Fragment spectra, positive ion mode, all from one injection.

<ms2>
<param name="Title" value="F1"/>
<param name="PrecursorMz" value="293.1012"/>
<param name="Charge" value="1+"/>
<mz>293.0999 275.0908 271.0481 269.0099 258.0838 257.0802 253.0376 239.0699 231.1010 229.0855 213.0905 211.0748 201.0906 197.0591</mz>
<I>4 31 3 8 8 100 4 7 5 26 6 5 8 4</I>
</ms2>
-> Altenuene, C15H16O6, [M+H]+, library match (level 2). SMILES COc1cc(O)c2c(c1)C1=CC(O)C(O)CC1(C)OC2=O. Class: Benzopyrans. RT 2.7 min.
Fragment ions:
  m/z 293.0999 precursor
  m/z 275.0908 C15H15O5+ (loss of H2O)
  m/z 257.0802 C15H13O4+ (loss of 2 H2O)
  m/z 239.0699 C15H11O3+ (loss of 3 H2O)
  m/z 231.1010 C14H15O3+ (loss of CH2O3)
  m/z 229.0855 C14H13O3+ (loss of CH2O2 + H2O)
  m/z 213.0905 C14H13O2+ (loss of CH4O4)
  m/z 211.0748 C14H11O2+ (loss of CH6O4)
  m/z 201.0906 C13H13O2+ (loss of C2H4O4)
  m/z 197.0591 C13H9O2+ (loss of C2H8O4)

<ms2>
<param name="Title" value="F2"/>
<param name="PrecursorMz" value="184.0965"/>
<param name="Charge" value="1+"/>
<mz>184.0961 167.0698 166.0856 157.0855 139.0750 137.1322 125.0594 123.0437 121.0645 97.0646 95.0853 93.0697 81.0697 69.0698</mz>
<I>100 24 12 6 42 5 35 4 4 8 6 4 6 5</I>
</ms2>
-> Likely formula C9H13NO3 ([M+H]+, ion C9H14NO3+). Estimated probability 0.89. RT 2.7 min.
Fragment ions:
  m/z 184.0961 precursor
  m/z 167.0698 C9H11O3+ (loss of NH3)
  m/z 166.0856 C9H12NO2+ (loss of H2O)
  m/z 157.0855 C8H13O3+ (loss of HCN)
  m/z 139.0750 C8H11O2+ (loss of CH3NO)
  m/z 125.0594 C7H9O2+ (loss of C2H5NO)
  m/z 123.0437 C7H7O2+ (loss of C2H7NO)
  m/z 121.0645 C8H9O+ (loss of CH5NO2)
  m/z 97.0646 C6H9O+ (loss of C3H5NO2)
  m/z 95.0853 C7H11+ (loss of C2H3NO3)
  m/z 93.0697 C7H9+ (loss of C2H5NO3)
  m/z 81.0697 C6H9+
  m/z 69.0698 C5H9+
Chance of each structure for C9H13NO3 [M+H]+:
  3-Aipta, CC(=O)C1=C(O)C(C(C)C)NC1=O: 15%
  not listed: 85%

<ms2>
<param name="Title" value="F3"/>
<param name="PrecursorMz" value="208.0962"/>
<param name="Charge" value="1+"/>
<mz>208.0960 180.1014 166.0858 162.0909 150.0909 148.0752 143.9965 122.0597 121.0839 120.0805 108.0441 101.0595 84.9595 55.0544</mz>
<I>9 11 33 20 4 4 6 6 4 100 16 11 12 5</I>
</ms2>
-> Formula C11H13NO3, ion [M+H]+. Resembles N-acetylphenylalanine (CC(=O)NC(Cc1ccccc1)C(=O)O) but not peak for peak; possibly an isomer. Belongs to Carboxylic acids and derivatives. RT 2.8 min.
Fragment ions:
  m/z 208.0960 precursor
  m/z 166.0858 C9H12NO2+ (loss of C2H2O)
  m/z 162.0909 C10H12NO+ (loss of CH2O2)
  m/z 120.0805 C8H10N+ (loss of C3H4O3)

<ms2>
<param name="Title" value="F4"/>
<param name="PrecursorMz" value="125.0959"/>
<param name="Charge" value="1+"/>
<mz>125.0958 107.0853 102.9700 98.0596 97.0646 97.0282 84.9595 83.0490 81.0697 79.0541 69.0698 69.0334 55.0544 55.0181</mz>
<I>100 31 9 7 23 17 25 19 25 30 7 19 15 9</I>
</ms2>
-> The ion is C8H13O+. Estimated probability 0.99. RT 2.7 min.
Fragment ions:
  m/z 125.0958 precursor
  m/z 107.0853 C8H11+ (loss of H2O)
  m/z 97.0646 C6H9O+ (loss of C2H4)
  m/z 83.0490 C5H7O+ (loss of C3H6)
  m/z 81.0697 C6H9+ (loss of C2H4O)
  m/z 79.0541 C6H7+ (loss of C2H6O)
  m/z 69.0698 C5H9+ (loss of C3H4O)
  m/z 69.0334 C4H5O+ (loss of C4H8)
  m/z 55.0544 C4H7+ (loss of C4H6O)
  m/z 55.0181 C3H3O+ (loss of C5H10)

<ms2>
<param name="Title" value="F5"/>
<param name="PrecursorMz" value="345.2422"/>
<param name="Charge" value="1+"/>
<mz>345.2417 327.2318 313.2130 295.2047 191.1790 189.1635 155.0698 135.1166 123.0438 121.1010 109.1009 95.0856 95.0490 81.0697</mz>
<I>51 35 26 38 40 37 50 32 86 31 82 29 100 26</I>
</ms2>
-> The ion is C22H33O3+. Class: Prenol lipids. Estimated probability 1.00. RT 2.5 min.
Fragment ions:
  m/z 345.2417 precursor
  m/z 327.2318 C22H31O2+ (loss of H2O)
  m/z 295.2047 C21H27O+ (loss of CH6O2)
  m/z 191.1790 C14H23+
  m/z 189.1635 C14H21+
  m/z 155.0698 C8H11O3+
  m/z 135.1166 C10H15+
  m/z 123.0438 C7H7O2+
  m/z 121.1010 C9H13+
  m/z 109.1009 C8H13+
  m/z 95.0856 C7H11+
  m/z 95.0490 C6H7O+
  m/z 81.0697 C6H9+

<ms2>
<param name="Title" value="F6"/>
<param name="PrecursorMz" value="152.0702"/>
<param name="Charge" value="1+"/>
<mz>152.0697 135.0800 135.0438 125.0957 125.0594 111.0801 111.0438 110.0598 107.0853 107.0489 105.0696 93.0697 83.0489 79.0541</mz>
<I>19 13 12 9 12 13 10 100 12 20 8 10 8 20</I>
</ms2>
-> The ion is C8H10NO2+. Estimated probability 1.00. RT 2.8 min.
Fragment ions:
  m/z 152.0697 precursor
  m/z 135.0438 C8H7O2+ (loss of NH3)
  m/z 125.0594 C7H9O2+ (loss of HCN)
  m/z 111.0438 C6H7O2+ (loss of C2H3N)
  m/z 110.0598 C6H8NO+ (loss of C2H2O)
  m/z 107.0489 C7H7O+ (loss of CH3NO)
  m/z 93.0697 C7H9+ (loss of CHNO2)
  m/z 83.0489 C5H7O+ (loss of C3H3NO)
  m/z 79.0541 C6H7+ (loss of C2H3NO2)

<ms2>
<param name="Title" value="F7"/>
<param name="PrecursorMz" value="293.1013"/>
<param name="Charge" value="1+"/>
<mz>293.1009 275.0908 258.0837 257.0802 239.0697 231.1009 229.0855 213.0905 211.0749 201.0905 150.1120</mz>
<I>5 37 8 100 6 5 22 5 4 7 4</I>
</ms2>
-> Altenuene, C15H16O6, [M+H]+, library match (level 2). SMILES COc1cc(O)c2c(c1)C1=CC(O)C(O)CC1(C)OC2=O. (Organoheterocyclic compounds > Benzopyrans). RT 2.9 min.
Fragment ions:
  m/z 293.1009 precursor
  m/z 275.0908 C15H15O5+ (loss of H2O)
  m/z 257.0802 C15H13O4+ (loss of 2 H2O)
  m/z 239.0697 C15H11O3+ (loss of 3 H2O)
  m/z 231.1009 C14H15O3+ (loss of CH2O3)
  m/z 229.0855 C14H13O3+ (loss of CH2O2 + H2O)
  m/z 213.0905 C14H13O2+ (loss of CH4O4)
  m/z 211.0749 C14H11O2+ (loss of CH6O4)
  m/z 201.0905 C13H13O2+ (loss of C2H4O4)

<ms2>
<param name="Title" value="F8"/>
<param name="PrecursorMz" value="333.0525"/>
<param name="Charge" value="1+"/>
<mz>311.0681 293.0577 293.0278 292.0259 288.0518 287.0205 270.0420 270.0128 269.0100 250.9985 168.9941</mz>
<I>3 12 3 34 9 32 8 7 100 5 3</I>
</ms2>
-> Unassigned. RT 2.7 min.

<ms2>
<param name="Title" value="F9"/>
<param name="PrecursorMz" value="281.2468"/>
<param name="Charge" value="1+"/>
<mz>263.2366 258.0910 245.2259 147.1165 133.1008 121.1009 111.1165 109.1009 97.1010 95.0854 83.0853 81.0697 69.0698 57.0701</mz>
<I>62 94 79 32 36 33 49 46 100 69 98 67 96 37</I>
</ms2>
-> The ion is C18H33O2+. Class: Fatty Acyls. Estimated probability 1.00. RT 2.7 min.
Fragment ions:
  m/z 263.2366 C18H31O+ (loss of H2O)
  m/z 245.2259 C18H29+ (loss of 2 H2O)
  m/z 147.1165 C11H15+
  m/z 133.1008 C10H13+
  m/z 121.1009 C9H13+
  m/z 111.1165 C8H15+
  m/z 109.1009 C8H13+
  m/z 97.1010 C7H13+
  m/z 95.0854 C7H11+
  m/z 83.0853 C6H11+
  m/z 81.0697 C6H9+
  m/z 69.0698 C5H9+
  m/z 57.0701 C4H9+

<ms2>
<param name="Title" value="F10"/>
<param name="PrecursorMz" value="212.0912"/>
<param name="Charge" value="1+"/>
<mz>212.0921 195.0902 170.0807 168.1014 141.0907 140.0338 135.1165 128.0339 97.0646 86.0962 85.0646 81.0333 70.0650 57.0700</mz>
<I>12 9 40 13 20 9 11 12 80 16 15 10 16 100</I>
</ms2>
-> Likely formula C10H13NO4 ([M+H]+, ion C10H14NO4+). Estimated probability 0.82. RT 3.0 min.
Fragment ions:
  m/z 212.0921 precursor
  m/z 170.0807 C8H12NO3+ (loss of C2H2O)
  m/z 168.1014 C9H14NO2+ (loss of CO2)
  m/z 141.0907 C8H13O2+ (loss of C2HNO2)
  m/z 140.0338 C6H6NO3+ (loss of C4H8O)
  m/z 128.0339 C5H6NO3+ (loss of C5H8O)
  m/z 97.0646 C6H9O+
  m/z 85.0646 C5H9O+
  m/z 81.0333 C5H5O+
  m/z 70.0650 C4H8N+
  m/z 57.0700 C4H9+

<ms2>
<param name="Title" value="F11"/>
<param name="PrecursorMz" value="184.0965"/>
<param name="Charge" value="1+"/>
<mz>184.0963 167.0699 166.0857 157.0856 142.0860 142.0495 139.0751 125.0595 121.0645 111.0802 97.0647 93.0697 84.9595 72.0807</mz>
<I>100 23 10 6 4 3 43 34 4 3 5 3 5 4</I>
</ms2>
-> Likely formula C9H13NO3 ([M+H]+, ion C9H14NO3+). Estimated probability 0.91. RT 2.6 min.
Fragment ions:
  m/z 184.0963 precursor
  m/z 167.0699 C9H11O3+ (loss of NH3)
  m/z 166.0857 C9H12NO2+ (loss of H2O)
  m/z 157.0856 C8H13O3+ (loss of HCN)
  m/z 142.0860 C7H12NO2+ (loss of C2H2O)
  m/z 142.0495 C6H8NO3+ (loss of C3H6)
  m/z 139.0751 C8H11O2+ (loss of CH3NO)
  m/z 125.0595 C7H9O2+ (loss of C2H5NO)
  m/z 121.0645 C8H9O+ (loss of CH5NO2)
  m/z 111.0802 C7H11O+ (loss of C2H3NO2)
  m/z 97.0647 C6H9O+ (loss of C3H5NO2)
  m/z 93.0697 C7H9+ (loss of C2H5NO3)
  m/z 72.0807 C4H10N+
Chance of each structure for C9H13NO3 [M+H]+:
  3-Aipta, CC(=O)C1=C(O)C(C(C)C)NC1=O: 15%
  not listed: 85%

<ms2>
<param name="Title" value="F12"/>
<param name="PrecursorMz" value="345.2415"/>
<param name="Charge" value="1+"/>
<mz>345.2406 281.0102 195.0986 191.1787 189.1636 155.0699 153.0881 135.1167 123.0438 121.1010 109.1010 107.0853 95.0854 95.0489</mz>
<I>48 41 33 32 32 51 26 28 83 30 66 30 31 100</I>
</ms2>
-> The ion is C22H33O3+. Class: Prenol lipids. Estimated probability 1.00. RT 2.8 min.
Fragment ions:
  m/z 345.2406 precursor
  m/z 191.1787 C14H23+
  m/z 189.1636 C14H21+
  m/z 155.0699 C8H11O3+
  m/z 135.1167 C10H15+
  m/z 123.0438 C7H7O2+
  m/z 121.1010 C9H13+
  m/z 109.1010 C8H13+
  m/z 107.0853 C8H11+
  m/z 95.0854 C7H11+
  m/z 95.0489 C6H7O+

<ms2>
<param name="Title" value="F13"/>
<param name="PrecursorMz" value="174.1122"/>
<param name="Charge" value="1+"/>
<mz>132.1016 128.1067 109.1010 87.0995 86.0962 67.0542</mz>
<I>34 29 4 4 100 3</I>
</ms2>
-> C8H15NO3, seen as [M+H]+. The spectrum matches N-acetyl-l-leucine, CC(=O)NC(CC(C)C)C(=O)O (MSI level 2). Alternative with the same formula: N-Acetyl-D-allo-isoleucine (CCC(C)C(NC(C)=O)C(=O)O). Compound class: Organic acids and derivatives > Carboxylic acids and derivatives. RT 2.5 min.
Fragment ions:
  m/z 132.1016 C6H14NO2+ (loss of C2H2O)
  m/z 128.1067 C7H14NO+ (loss of CH2O2)
  m/z 86.0962 C5H12N+ (loss of C3H4O3)

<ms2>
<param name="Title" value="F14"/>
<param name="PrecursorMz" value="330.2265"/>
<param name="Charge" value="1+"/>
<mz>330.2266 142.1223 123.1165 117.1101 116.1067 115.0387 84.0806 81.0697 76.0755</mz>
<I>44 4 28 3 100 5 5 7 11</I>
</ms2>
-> Likely formula C17H31NO5 ([M+H]+, ion C17H32NO5+). Class: Fatty Acyls. Estimated probability 0.97. RT 2.9 min.
Fragment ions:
  m/z 330.2266 precursor
  m/z 142.1223 C8H16NO+
  m/z 123.1165 C9H15+
  m/z 116.1067 C6H14NO+
  m/z 115.0387 C5H7O3+
  m/z 84.0806 C5H10N+
  m/z 81.0697 C6H9+
  m/z 76.0755 C3H10NO+
Chance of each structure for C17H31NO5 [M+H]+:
  COCCN1C(C)(C)CC(OC(=O)CCCC(=O)O)CC1(C)C (in silico): 9%
  COCCN1C(C)(C)CC(OC(=O)CCC(=O)OC)CC1(C)C (in silico): 6%
  not listed: 85%

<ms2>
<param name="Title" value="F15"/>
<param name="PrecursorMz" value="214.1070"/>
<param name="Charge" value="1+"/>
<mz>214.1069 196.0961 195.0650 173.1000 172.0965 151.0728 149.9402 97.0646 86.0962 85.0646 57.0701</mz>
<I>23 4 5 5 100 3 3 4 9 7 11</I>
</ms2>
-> The ion is C10H16NO4+. Estimated probability 1.00. RT 2.9 min.
Fragment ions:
  m/z 214.1069 precursor
  m/z 172.0965 C8H14NO3+ (loss of C2H2O)
  m/z 86.0962 C5H12N+
  m/z 85.0646 C5H9O+
  m/z 57.0701 C4H9+

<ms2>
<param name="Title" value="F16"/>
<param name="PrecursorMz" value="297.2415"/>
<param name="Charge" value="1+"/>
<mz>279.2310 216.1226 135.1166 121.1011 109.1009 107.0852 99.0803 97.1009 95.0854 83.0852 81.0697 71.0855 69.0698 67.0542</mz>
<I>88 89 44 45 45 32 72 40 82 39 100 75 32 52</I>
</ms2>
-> The ion is C18H33O3+. Estimated probability 1.00. RT 2.8 min.
Fragment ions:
  m/z 279.2310 C18H31O2+ (loss of H2O)
  m/z 135.1166 C10H15+
  m/z 121.1011 C9H13+
  m/z 109.1009 C8H13+
  m/z 107.0852 C8H11+
  m/z 99.0803 C6H11O+
  m/z 97.1009 C7H13+
  m/z 95.0854 C7H11+
  m/z 83.0852 C6H11+
  m/z 81.0697 C6H9+
  m/z 71.0855 C5H11+
  m/z 69.0698 C5H9+
  m/z 67.0542 C5H7+

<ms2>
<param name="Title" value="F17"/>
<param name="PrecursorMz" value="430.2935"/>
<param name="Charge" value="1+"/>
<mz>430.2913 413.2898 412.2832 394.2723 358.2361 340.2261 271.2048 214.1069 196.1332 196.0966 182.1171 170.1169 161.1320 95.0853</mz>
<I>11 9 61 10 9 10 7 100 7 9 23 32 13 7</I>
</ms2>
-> C26H39NO4, [M+H]+, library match (level 2). SMILES CCC(C)c1c(O)c(C(=O)C2C3C(C)CC(C)CC3C=CC2C2(C)OC2C)c(O)n1C. RT 2.5 min.
Fragment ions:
  m/z 430.2913 precursor
  m/z 412.2832 C26H38NO3+ (loss of H2O)
  m/z 394.2723 C26H36NO2+ (loss of 2 H2O)
  m/z 358.2361 C22H32NO3+ (piece *C1C=CC2CC(C)CC(C)C2C1C(=O)c1c(O)c(C(C)CC)n(C)c1O)
  m/z 340.2261 C22H30NO2+ (loss of C4H10O2)
  m/z 214.1069 C10H16NO4+
  m/z 196.1332 C11H18NO2+
  m/z 196.0966 C10H14NO3+ (piece *C(=O)c1c(O)c(C(C)CC)n(C)c1O)
  m/z 182.1171 C10H16NO2+
  m/z 170.1169 C9H16NO2+ (piece *c1c(O)c(C(C)CC)n(C)c1O)
  m/z 161.1320 C12H17+
  m/z 95.0853 C7H11+

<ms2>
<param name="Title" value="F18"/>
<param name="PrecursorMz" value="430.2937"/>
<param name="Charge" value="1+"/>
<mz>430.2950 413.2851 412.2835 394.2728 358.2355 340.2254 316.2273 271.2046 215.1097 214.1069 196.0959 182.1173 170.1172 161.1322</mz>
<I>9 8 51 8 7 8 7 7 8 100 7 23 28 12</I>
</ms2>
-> Level 2: C26H39NO4 | [M+H]+ | Oc1c(C(=O)C2C3C(C)CC(C)CC3C=CC2C2(C)OC2C)c(O)c(C(C)CC)n1C Stereochemistry is not determined. RT 2.8 min.
Fragment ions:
  m/z 430.2950 precursor
  m/z 412.2835 C26H38NO3+ (loss of H2O)
  m/z 394.2728 C26H36NO2+ (loss of 2 H2O)
  m/z 340.2254 C22H30NO2+ (loss of C4H10O2)
  m/z 316.2273 C20H30NO2+
  m/z 214.1069 C10H16NO4+
  m/z 196.0959 C10H14NO3+ (piece *C(=O)c1c(O)c(C(C)CC)n(C)c1O)
  m/z 182.1173 C10H16NO2+
  m/z 170.1172 C9H16NO2+ (piece *c1c(O)c(C(C)CC)n(C)c1O)
  m/z 161.1322 C12H17+

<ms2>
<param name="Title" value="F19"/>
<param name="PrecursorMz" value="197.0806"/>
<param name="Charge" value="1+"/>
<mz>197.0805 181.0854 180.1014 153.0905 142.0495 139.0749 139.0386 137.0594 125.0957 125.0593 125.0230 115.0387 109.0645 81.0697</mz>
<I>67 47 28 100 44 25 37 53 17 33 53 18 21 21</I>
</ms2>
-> The ion is C10H13O4+. Possibly formed in the source. Estimated probability 0.99. RT 2.5 min.
Fragment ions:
  m/z 197.0805 precursor
  m/z 153.0905 C9H13O2+ (loss of CO2)
  m/z 139.0749 C8H11O2+ (loss of C2H2O2)
  m/z 139.0386 C7H7O3+ (loss of C3H6O)
  m/z 137.0594 C8H9O2+ (loss of C2H4O2)
  m/z 125.0957 C8H13O+ (loss of C2O3)
  m/z 125.0593 C7H9O2+ (loss of C3H4O2)
  m/z 125.0230 C6H5O3+ (loss of C4H8O)
  m/z 115.0387 C5H7O3+ (loss of C5H6O)
  m/z 109.0645 C7H9O+ (loss of C3H4O3)
  m/z 81.0697 C6H9+

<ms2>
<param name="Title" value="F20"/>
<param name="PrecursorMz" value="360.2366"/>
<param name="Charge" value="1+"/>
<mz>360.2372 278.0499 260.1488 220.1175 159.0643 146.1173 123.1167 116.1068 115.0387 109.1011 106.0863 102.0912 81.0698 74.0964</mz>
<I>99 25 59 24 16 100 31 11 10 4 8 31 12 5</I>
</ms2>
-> Likely formula C18H33NO6 ([M+H]+, ion C18H34NO6+). Class: Fatty Acyls. Estimated probability 0.95. RT 2.5 min.
Fragment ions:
  m/z 360.2372 precursor
  m/z 260.1488 C12H22NO5+
  m/z 220.1175 C9H18NO5+
  m/z 159.0643 C7H11O4+
  m/z 146.1173 C7H16NO2+
  m/z 123.1167 C9H15+
  m/z 116.1068 C6H14NO+
  m/z 115.0387 C5H7O3+
  m/z 109.1011 C8H13+
  m/z 106.0863 C4H12NO2+
  m/z 102.0912 C5H12NO+
  m/z 81.0698 C6H9+
  m/z 74.0964 C4H12N+
Chance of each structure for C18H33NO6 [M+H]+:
  COC(=O)CCC(=O)OCCOCCN1C(C)(C)CC(O)CC1(C)C (in silico): 13%
  COC(=O)CCC(=O)OC1CC(C)(C)N(OCC(C)(C)O)C(C)(C)C1: 7%
  not listed: 80%

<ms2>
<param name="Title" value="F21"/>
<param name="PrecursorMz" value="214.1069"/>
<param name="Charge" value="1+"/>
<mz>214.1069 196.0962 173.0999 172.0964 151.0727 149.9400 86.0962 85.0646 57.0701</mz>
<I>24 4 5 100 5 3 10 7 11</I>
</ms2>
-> The ion is C10H16NO4+. Estimated probability 1.00. RT 2.5 min.
Fragment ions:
  m/z 214.1069 precursor
  m/z 172.0964 C8H14NO3+ (loss of C2H2O)
  m/z 86.0962 C5H12N+
  m/z 85.0646 C5H9O+
  m/z 57.0701 C4H9+

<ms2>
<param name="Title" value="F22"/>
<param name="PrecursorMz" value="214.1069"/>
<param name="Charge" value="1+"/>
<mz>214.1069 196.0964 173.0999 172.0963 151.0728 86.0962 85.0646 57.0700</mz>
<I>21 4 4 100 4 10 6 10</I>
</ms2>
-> The ion is C10H16NO4+. Estimated probability 1.00. RT 2.6 min.
Fragment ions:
  m/z 214.1069 precursor
  m/z 172.0963 C8H14NO3+ (loss of C2H2O)
  m/z 86.0962 C5H12N+
  m/z 85.0646 C5H9O+
  m/z 57.0700 C4H9+

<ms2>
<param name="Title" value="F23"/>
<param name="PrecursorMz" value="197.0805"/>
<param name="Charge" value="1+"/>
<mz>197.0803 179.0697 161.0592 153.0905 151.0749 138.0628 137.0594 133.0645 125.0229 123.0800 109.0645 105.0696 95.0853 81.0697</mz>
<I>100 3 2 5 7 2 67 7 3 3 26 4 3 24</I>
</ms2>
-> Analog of Terrein (CCCC1CC(=O)C(=O)C1=O); mass difference +42.0106, +C2H2O. So [M+H]+ of C10H12O4. Probably an acetyl group added; the site is not known. Treat the relationship as a lead only. RT 2.7 min.
Fragment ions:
  m/z 197.0803 precursor
  m/z 179.0697 C10H11O3+ (loss of H2O)
  m/z 161.0592 C10H9O2+ (loss of 2 H2O)
  m/z 151.0749 C9H11O2+ (loss of CH2O2)
  m/z 137.0594 C8H9O2+ (loss of C2H4O2)
  m/z 133.0645 C9H9O+ (loss of CH2O2 + H2O)
  m/z 123.0800 C8H11O+ (loss of C2H2O3)
  m/z 109.0645 C7H9O+ (loss of C3H4O3)
  m/z 81.0697 C6H9+

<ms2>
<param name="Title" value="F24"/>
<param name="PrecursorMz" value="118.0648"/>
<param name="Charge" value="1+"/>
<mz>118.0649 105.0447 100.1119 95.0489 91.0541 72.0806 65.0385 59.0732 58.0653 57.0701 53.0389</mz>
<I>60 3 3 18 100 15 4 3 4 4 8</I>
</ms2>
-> The ion is C8H8N+. Estimated probability 1.00. RT 2.5 min.
Fragment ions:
  m/z 118.0649 precursor
  m/z 91.0541 C7H7+ (loss of HCN)
  m/z 53.0389 C4H5+ (loss of C4H3N)

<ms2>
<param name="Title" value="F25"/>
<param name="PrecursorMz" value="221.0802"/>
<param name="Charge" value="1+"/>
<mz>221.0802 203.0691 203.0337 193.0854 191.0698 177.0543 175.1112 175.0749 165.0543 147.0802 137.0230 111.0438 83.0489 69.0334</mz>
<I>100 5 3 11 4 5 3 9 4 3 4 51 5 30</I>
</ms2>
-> The ion is C12H13O4+. Estimated probability 0.99. RT 2.8 min.
Fragment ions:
  m/z 221.0802 precursor
  m/z 203.0691 C12H11O3+ (loss of H2O)
  m/z 193.0854 C11H13O3+ (loss of CO)
  m/z 191.0698 C11H11O3+ (loss of CH2O)
  m/z 177.0543 C10H9O3+ (loss of C2H4O)
  m/z 175.0749 C11H11O2+ (loss of CH2O2)
  m/z 165.0543 C9H9O3+ (loss of C3H4O)
  m/z 147.0802 C10H11O+ (loss of C2H2O3)
  m/z 137.0230 C7H5O3+ (loss of C5H8O)
  m/z 111.0438 C6H7O2+
  m/z 83.0489 C5H7O+
  m/z 69.0334 C4H5O+

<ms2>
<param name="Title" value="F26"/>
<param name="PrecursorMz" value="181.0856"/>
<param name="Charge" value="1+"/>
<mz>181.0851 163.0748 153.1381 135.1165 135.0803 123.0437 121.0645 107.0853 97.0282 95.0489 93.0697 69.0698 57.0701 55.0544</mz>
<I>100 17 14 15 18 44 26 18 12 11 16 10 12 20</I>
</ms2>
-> The ion is C10H13O3+. Estimated probability 1.00. RT 2.6 min.
Fragment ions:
  m/z 181.0851 precursor
  m/z 163.0748 C10H11O2+ (loss of H2O)
  m/z 135.0803 C9H11O+ (loss of CH2O2)
  m/z 123.0437 C7H7O2+ (loss of C3H6O)
  m/z 121.0645 C8H9O+ (loss of C2H4O2)
  m/z 107.0853 C8H11+ (loss of C2H2O3)
  m/z 97.0282 C5H5O2+ (loss of C5H8O)
  m/z 95.0489 C6H7O+ (loss of C4H6O2)
  m/z 93.0697 C7H9+ (loss of C3H4O3)
  m/z 69.0698 C5H9+
  m/z 57.0701 C4H9+
  m/z 55.0544 C4H7+

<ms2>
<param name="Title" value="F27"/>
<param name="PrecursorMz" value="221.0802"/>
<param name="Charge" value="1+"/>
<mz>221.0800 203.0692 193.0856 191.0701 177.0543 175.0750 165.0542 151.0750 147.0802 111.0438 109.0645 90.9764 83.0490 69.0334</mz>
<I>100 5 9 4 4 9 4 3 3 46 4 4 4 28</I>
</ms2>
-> The ion is C12H13O4+. Estimated probability 0.99. RT 2.5 min.
Fragment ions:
  m/z 221.0800 precursor
  m/z 203.0692 C12H11O3+ (loss of H2O)
  m/z 193.0856 C11H13O3+ (loss of CO)
  m/z 191.0701 C11H11O3+ (loss of CH2O)
  m/z 177.0543 C10H9O3+ (loss of C2H4O)
  m/z 175.0750 C11H11O2+ (loss of CH2O2)
  m/z 165.0542 C9H9O3+ (loss of C3H4O)
  m/z 151.0750 C9H11O2+ (loss of C3H2O2)
  m/z 147.0802 C10H11O+ (loss of C2H2O3)
  m/z 111.0438 C6H7O2+
  m/z 109.0645 C7H9O+
  m/z 83.0490 C5H7O+
  m/z 69.0334 C4H5O+

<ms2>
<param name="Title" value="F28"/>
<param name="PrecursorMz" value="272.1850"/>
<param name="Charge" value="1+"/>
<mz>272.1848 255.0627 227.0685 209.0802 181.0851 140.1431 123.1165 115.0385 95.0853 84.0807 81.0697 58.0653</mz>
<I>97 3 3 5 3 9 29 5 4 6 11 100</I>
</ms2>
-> Likely formula C14H25NO4 ([M+H]+, ion C14H26NO4+). Class: Fatty Acyls. Estimated probability 0.94. RT 2.5 min.
Fragment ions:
  m/z 272.1848 precursor
  m/z 140.1431 C9H18N+
  m/z 123.1165 C9H15+
  m/z 115.0385 C5H7O3+
  m/z 84.0807 C5H10N+
  m/z 81.0697 C6H9+
  m/z 58.0653 C3H8N+
Chance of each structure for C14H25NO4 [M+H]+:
  COC(=O)CCC(=O)OC1CC(C)(C)NC(C)(C)C1: 25%
  CC1(C)CC(OC(=O)CCCC(=O)O)CC(C)(C)N1: 23%
  CC(CC(=O)OC1CC(C)(C)NC(C)(C)C1)C(=O)O: 4%
  not listed: 48%

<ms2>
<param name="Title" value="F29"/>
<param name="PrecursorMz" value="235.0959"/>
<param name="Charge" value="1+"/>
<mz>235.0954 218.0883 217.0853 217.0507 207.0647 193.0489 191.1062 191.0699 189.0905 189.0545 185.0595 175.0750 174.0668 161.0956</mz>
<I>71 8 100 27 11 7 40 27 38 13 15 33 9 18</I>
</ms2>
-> Likely formula C13H14O4 ([M+H]+, ion C13H15O4+). Estimated probability 0.82. RT 2.6 min.
Fragment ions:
  m/z 235.0954 precursor
  m/z 217.0853 C13H13O3+ (loss of H2O)
  m/z 207.0647 C11H11O4+ (loss of C2H4)
  m/z 193.0489 C10H9O4+ (loss of C3H6)
  m/z 191.1062 C12H15O2+ (loss of CO2)
  m/z 191.0699 C11H11O3+ (loss of C2H4O)
  m/z 189.0905 C12H13O2+ (loss of CH2O2)
  m/z 189.0545 C11H9O3+ (loss of C2H6O)
  m/z 185.0595 C12H9O2+ (loss of CH6O2)
  m/z 175.0750 C11H11O2+ (loss of C2H4O2)
  m/z 161.0956 C11H13O+ (loss of C2H2O3)

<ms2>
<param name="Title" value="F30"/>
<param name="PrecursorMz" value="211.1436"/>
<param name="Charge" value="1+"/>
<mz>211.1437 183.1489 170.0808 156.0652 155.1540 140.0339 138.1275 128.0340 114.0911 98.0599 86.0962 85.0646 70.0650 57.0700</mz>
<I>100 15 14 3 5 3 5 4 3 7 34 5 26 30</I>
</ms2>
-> Likely formula C11H18N2O2 ([M+H]+, ion C11H19N2O2+). Class: Carboxylic acids and derivatives. Estimated probability 0.94. RT 2.6 min.
Fragment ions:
  m/z 211.1437 precursor
  m/z 183.1489 C10H19N2O+ (loss of CO)
  m/z 155.1540 C9H19N2+ (loss of C2O2)
  m/z 138.1275 C9H16N+ (loss of C2H3NO2)
  m/z 114.0911 C6H12NO+ (loss of C5H7NO)
  m/z 98.0599 C5H8NO+
  m/z 86.0962 C5H12N+
  m/z 85.0646 C5H9O+
  m/z 70.0650 C4H8N+
  m/z 57.0700 C4H9+
Chance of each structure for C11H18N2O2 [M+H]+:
  Cyclo(proline-leucine), CC(C)CC1NC(=O)C2CCCN2C1=O: 29%
  CC(C)CC1C(=O)NC2CCCN2C1=O: 4%
  not listed: 67%

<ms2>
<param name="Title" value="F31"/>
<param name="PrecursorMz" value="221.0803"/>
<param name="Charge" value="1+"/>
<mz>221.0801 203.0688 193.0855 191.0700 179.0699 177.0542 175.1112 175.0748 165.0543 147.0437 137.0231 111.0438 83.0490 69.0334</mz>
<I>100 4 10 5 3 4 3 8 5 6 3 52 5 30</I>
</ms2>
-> The ion is C12H13O4+. Estimated probability 0.99. RT 2.6 min.
Fragment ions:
  m/z 221.0801 precursor
  m/z 203.0688 C12H11O3+ (loss of H2O)
  m/z 193.0855 C11H13O3+ (loss of CO)
  m/z 191.0700 C11H11O3+ (loss of CH2O)
  m/z 179.0699 C10H11O3+ (loss of C2H2O)
  m/z 177.0542 C10H9O3+ (loss of C2H4O)
  m/z 175.0748 C11H11O2+ (loss of CH2O2)
  m/z 165.0543 C9H9O3+ (loss of C3H4O)
  m/z 147.0437 C9H7O2+ (loss of C3H6O2)
  m/z 137.0231 C7H5O3+ (loss of C5H8O)
  m/z 111.0438 C6H7O2+
  m/z 83.0490 C5H7O+
  m/z 69.0334 C4H5O+

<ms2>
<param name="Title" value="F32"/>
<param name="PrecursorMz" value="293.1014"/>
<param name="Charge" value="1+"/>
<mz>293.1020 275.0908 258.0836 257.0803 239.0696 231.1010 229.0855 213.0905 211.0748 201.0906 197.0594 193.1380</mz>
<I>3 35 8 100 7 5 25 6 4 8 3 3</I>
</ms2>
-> Neutral formula C15H16O6 ([M+H]+); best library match Altenuene, SMILES COc1cc(O)c2c(c1)C1=CC(O)C(O)CC1(C)OC2=O. Belongs to Organoheterocyclic compounds > Benzopyrans. RT 2.6 min.
Fragment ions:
  m/z 293.1020 precursor
  m/z 275.0908 C15H15O5+ (loss of H2O)
  m/z 257.0803 C15H13O4+ (loss of 2 H2O)
  m/z 239.0696 C15H11O3+ (loss of 3 H2O)
  m/z 231.1010 C14H15O3+ (loss of CH2O3)
  m/z 229.0855 C14H13O3+ (loss of CH2O2 + H2O)
  m/z 213.0905 C14H13O2+ (loss of CH4O4)
  m/z 211.0748 C14H11O2+ (loss of CH6O4)
  m/z 201.0906 C13H13O2+ (loss of C2H4O4)
  m/z 197.0594 C13H9O2+ (loss of C2H8O4)

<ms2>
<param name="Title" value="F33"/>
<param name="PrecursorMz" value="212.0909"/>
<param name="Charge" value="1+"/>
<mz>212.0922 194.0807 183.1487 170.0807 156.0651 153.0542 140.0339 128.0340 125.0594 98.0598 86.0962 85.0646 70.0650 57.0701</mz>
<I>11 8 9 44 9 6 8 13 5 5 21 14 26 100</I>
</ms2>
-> The ion is C10H14NO4+. Estimated probability 1.00. RT 2.7 min.
Fragment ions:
  m/z 212.0922 precursor
  m/z 194.0807 C10H12NO3+ (loss of H2O)
  m/z 170.0807 C8H12NO3+ (loss of C2H2O)
  m/z 156.0651 C7H10NO3+ (loss of C3H4O)
  m/z 153.0542 C8H9O3+ (loss of C2H5NO)
  m/z 140.0339 C6H6NO3+ (loss of C4H8O)
  m/z 128.0340 C5H6NO3+ (loss of C5H8O)
  m/z 125.0594 C7H9O2+ (loss of C3H5NO2)
  m/z 98.0598 C5H8NO+
  m/z 85.0646 C5H9O+
  m/z 70.0650 C4H8N+
  m/z 57.0701 C4H9+

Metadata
Organism: Alternaria
Instrument: Q Exactive
Preparation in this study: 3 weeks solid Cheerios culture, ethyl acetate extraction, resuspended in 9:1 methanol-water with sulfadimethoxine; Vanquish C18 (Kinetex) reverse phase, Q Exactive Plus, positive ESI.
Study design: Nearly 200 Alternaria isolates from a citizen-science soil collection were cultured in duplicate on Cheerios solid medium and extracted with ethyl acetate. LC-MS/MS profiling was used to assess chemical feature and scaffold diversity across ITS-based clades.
Extract: ethyl acetate
Time: 3 weeks
Method: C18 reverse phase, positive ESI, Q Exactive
Material: fungal culture extract
Study: Chemical and Genetic Fungal Diversity
Tags: LCMS, ALTERNARIA
